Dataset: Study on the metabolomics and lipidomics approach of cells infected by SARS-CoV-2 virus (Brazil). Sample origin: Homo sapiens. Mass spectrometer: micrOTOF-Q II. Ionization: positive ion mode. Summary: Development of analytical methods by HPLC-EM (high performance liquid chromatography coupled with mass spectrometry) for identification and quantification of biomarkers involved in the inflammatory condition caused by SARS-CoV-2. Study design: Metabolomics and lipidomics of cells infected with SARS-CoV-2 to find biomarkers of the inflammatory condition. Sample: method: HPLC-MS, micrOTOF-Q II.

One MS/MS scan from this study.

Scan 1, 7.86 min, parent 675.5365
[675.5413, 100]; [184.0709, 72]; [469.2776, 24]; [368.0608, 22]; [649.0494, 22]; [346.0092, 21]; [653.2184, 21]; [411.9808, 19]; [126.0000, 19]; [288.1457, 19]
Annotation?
Level 3: SM 32:1;O2 | C37H75N2O6P | [M+H]+. Sum composition; the individual chains are not resolved.
